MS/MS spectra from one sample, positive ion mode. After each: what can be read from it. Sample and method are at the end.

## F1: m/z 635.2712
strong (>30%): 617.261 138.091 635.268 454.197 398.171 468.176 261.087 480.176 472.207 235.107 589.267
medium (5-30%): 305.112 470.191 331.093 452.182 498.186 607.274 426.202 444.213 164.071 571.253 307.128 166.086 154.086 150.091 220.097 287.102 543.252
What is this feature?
C26H36FN10O8+ fits the precursor and fragments; [M+H]+ of C26H35FN10O8. Structure not assigned. tR 5.1 min.
Peak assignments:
635.268: C26H36FN10O8+ (precursor)
617.261: C26H34FN10O7+ (loss of H2O)
607.274: C25H36FN10O7+ (loss of CO)
589.267: C25H34FN10O6+ (loss of CH2O2)
571.253: C25H32FN10O5+ (loss of CH2O2 + H2O)
305.112: C8H14FN8O4+
261.087: C13H13N2O4+
220.097: C12H14NO3+
166.086: C9H12NO2+
164.071: C9H10NO2+
154.086: C8H12NO2+
138.091: C8H12NO+

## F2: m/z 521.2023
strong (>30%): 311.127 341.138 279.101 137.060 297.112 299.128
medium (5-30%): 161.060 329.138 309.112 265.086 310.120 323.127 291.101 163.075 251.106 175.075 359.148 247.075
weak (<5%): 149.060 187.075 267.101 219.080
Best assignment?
Composition C26H33O11+; not identified further. tR 5.3 min.
Peak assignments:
341.138: C20H21O5+
329.138: C19H21O5+
323.127: C20H19O4+
311.127: C19H19O4+
310.120: C19H18O4+•
309.112: C19H17O4+
299.128: C18H19O4+
297.112: C18H17O4+
279.101: C18H15O3+
265.086: C17H13O3+
251.106: C17H15O2+
247.075: C17H11O2+
187.075: C12H11O2+
175.075: C11H11O2+
163.075: C10H11O2+
161.060: C10H9O2+
149.060: C9H9O2+
137.060: C8H9O2+
Ranked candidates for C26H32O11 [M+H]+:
Dehydrodiconiferyl alcohol 4-O-beta-D-glucopyranoside, COc1cc(C2Oc3c(OC)cc(C=CCO)cc3C2CO)ccc1OC1OC(CO)C(O)C(O)C1O: 0.11
other: 0.89

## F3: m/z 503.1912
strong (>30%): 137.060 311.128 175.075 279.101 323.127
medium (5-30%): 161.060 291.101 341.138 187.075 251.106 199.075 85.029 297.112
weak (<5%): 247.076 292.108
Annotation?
Composition C26H31O10+; not identified further. tR 5.3 min.
Peak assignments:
341.138: C20H21O5+
323.127: C20H19O4+
311.128: C19H19O4+
297.112: C18H17O4+
291.101: C19H15O3+
279.101: C18H15O3+
251.106: C17H15O2+
247.076: C17H11O2+
199.075: C13H11O2+
187.075: C12H11O2+
175.075: C11H11O2+
161.060: C10H9O2+
137.060: C8H9O2+
85.029: C4H5O2+

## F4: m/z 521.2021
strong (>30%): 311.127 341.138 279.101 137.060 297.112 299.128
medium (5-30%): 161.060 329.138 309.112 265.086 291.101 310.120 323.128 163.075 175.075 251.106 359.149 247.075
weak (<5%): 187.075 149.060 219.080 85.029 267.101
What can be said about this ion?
Composition C26H33O11+; not identified further. tR 5.3 min.
Peak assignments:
359.149: C20H23O6+
341.138: C20H21O5+
329.138: C19H21O5+
323.128: C20H19O4+
311.127: C19H19O4+
310.120: C19H18O4+•
309.112: C19H17O4+
299.128: C18H19O4+
297.112: C18H17O4+
279.101: C18H15O3+
265.086: C17H13O3+
251.106: C17H15O2+
247.075: C17H11O2+
187.075: C12H11O2+
175.075: C11H11O2+
163.075: C10H11O2+
161.060: C10H9O2+
149.060: C9H9O2+
137.060: C8H9O2+
Ranked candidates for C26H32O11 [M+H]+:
Dehydrodiconiferyl alcohol 4-O-beta-D-glucopyranoside, COc1cc(C2Oc3c(OC)cc(C=CCO)cc3C2CO)ccc1OC1OC(CO)C(O)C(O)C1O: 0.11
other: 0.89

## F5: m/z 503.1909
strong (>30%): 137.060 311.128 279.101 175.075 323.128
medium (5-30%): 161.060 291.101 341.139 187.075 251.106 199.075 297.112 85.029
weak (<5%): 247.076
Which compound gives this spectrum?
Composition C26H31O10+; not identified further. tR 5.3 min.
Peak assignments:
341.139: C20H21O5+
323.128: C20H19O4+
311.128: C19H19O4+
297.112: C18H17O4+
291.101: C19H15O3+
279.101: C18H15O3+
251.106: C17H15O2+
199.075: C13H11O2+
187.075: C12H11O2+
175.075: C11H11O2+
161.060: C10H9O2+
137.060: C8H9O2+
85.029: C4H5O2+

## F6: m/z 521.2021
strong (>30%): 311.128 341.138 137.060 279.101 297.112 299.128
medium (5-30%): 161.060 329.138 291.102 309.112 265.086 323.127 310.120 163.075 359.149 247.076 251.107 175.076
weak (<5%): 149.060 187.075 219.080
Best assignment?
Composition C26H33O11+; not identified further. tR 5.4 min.
Peak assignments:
359.149: C20H23O6+
341.138: C20H21O5+
329.138: C19H21O5+
323.127: C20H19O4+
311.128: C19H19O4+
309.112: C19H17O4+
299.128: C18H19O4+
297.112: C18H17O4+
279.101: C18H15O3+
265.086: C17H13O3+
251.107: C17H15O2+
247.076: C17H11O2+
175.076: C11H11O2+
163.075: C10H11O2+
161.060: C10H9O2+
137.060: C8H9O2+
Ranked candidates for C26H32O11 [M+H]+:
Dehydrodiconiferyl alcohol 4-O-beta-D-glucopyranoside, COc1cc(C2Oc3c(OC)cc(C=CCO)cc3C2CO)ccc1OC1OC(CO)C(O)C(O)C1O: 0.11
other: 0.89

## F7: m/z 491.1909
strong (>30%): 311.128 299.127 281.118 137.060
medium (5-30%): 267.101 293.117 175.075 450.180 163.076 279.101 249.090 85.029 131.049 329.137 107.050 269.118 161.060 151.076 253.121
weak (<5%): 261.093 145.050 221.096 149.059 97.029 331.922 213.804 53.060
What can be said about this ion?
Composition C25H31O10+; not identified further. tR 5.4 min.
Peak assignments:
311.128: C19H19O4+
281.118: C18H17O3+
269.118: C17H17O3+
267.101: C17H15O3+
221.096: C16H13O+
175.075: C11H11O2+
163.076: C10H11O2+
161.060: C10H9O2+
151.076: C9H11O2+
149.059: C9H9O2+
145.050: C6H9O4+
137.060: C8H9O2+
131.049: C9H7O+
107.050: C7H7O+
97.029: C5H5O2+
85.029: C4H5O2+

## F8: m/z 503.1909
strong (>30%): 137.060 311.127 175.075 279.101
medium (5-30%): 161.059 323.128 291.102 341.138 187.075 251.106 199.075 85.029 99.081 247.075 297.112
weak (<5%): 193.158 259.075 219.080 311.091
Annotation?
Composition C26H31O10+; not identified further. tR 5.4 min.
Peak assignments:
341.138: C20H21O5+
323.128: C20H19O4+
311.127: C19H19O4+
297.112: C18H17O4+
291.102: C19H15O3+
279.101: C18H15O3+
251.106: C17H15O2+
199.075: C13H11O2+
187.075: C12H11O2+
175.075: C11H11O2+
161.059: C10H9O2+
137.060: C8H9O2+
99.081: C6H11O+
85.029: C4H5O2+

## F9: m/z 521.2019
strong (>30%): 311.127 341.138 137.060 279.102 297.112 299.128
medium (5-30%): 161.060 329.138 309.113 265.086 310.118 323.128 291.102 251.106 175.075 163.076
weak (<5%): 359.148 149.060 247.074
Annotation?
Composition C26H33O11+; not identified further. tR 5.4 min.
Peak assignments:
341.138: C20H21O5+
329.138: C19H21O5+
323.128: C20H19O4+
311.127: C19H19O4+
309.113: C19H17O4+
299.128: C18H19O4+
297.112: C18H17O4+
279.102: C18H15O3+
265.086: C17H13O3+
175.075: C11H11O2+
163.076: C10H11O2+
161.060: C10H9O2+
137.060: C8H9O2+
Ranked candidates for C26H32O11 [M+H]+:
Dehydrodiconiferyl alcohol 4-O-beta-D-glucopyranoside, COc1cc(C2Oc3c(OC)cc(C=CCO)cc3C2CO)ccc1OC1OC(CO)C(O)C(O)C1O: 0.11
other: 0.89

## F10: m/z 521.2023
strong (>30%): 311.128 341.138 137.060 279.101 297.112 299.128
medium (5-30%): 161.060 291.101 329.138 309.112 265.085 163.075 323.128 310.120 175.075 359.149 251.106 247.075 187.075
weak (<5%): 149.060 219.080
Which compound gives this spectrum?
Composition C26H33O11+; not identified further. tR 5.5 min.
Peak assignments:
359.149: C20H23O6+
341.138: C20H21O5+
323.128: C20H19O4+
311.128: C19H19O4+
309.112: C19H17O4+
299.128: C18H19O4+
297.112: C18H17O4+
279.101: C18H15O3+
265.085: C17H13O3+
251.106: C17H15O2+
187.075: C12H11O2+
175.075: C11H11O2+
163.075: C10H11O2+
161.060: C10H9O2+
149.060: C9H9O2+
137.060: C8H9O2+
Ranked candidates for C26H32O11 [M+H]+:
Dehydrodiconiferyl alcohol 4-O-beta-D-glucopyranoside, COc1cc(C2Oc3c(OC)cc(C=CCO)cc3C2CO)ccc1OC1OC(CO)C(O)C(O)C1O: 0.11
other: 0.89

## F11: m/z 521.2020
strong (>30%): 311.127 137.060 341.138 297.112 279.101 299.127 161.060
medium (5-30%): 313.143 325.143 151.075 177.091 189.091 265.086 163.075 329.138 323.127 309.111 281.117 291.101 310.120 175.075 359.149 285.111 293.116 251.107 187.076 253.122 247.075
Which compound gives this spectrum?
Composition C26H33O11+; not identified further. tR 5.5 min.
Peak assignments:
359.149: C20H23O6+
329.138: C19H21O5+
325.143: C20H21O4+
311.127: C19H19O4+
299.127: C18H19O4+
297.112: C18H17O4+
281.117: C18H17O3+
279.101: C18H15O3+
265.086: C17H13O3+
253.122: C17H17O2+
251.107: C17H15O2+
247.075: C17H11O2+
189.091: C12H13O2+
187.076: C12H11O2+
177.091: C11H13O2+
175.075: C11H11O2+
163.075: C10H11O2+
161.060: C10H9O2+
151.075: C9H11O2+
137.060: C8H9O2+
Ranked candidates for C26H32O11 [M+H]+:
Dehydrodiconiferyl alcohol 4-O-beta-D-glucopyranoside, COc1cc(C2Oc3c(OC)cc(C=CCO)cc3C2CO)ccc1OC1OC(CO)C(O)C(O)C1O: 0.11
other: 0.89

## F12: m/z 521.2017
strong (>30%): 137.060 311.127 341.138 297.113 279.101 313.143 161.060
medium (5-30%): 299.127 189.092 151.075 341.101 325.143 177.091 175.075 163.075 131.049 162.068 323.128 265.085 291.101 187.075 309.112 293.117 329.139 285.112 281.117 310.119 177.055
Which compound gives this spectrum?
Composition C26H33O11+; not identified further. tR 5.5 min.
Peak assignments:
341.138: C20H21O5+
329.139: C19H21O5+
323.128: C20H19O4+
311.127: C19H19O4+
309.112: C19H17O4+
297.113: C18H17O4+
293.117: C19H17O3+
285.112: C17H17O4+
189.092: C12H13O2+
187.075: C12H11O2+
177.091: C11H13O2+
177.055: C10H9O3+
175.075: C11H11O2+
163.075: C10H11O2+
162.068: C10H10O2+•
161.060: C10H9O2+
151.075: C9H11O2+
137.060: C8H9O2+
131.049: C9H7O+
Ranked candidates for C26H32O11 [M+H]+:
Dehydrodiconiferyl alcohol 4-O-beta-D-glucopyranoside, COc1cc(C2Oc3c(OC)cc(C=CCO)cc3C2CO)ccc1OC1OC(CO)C(O)C(O)C1O: 0.11
other: 0.89

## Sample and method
Organism or sample type: Ginkgo biloba
MS platform: Orbitrap Fusion
Study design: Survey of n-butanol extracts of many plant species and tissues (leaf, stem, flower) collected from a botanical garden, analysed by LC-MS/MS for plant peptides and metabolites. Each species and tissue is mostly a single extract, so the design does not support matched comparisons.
Setting: botanical garden, adult live plants
Material: leaf
Title: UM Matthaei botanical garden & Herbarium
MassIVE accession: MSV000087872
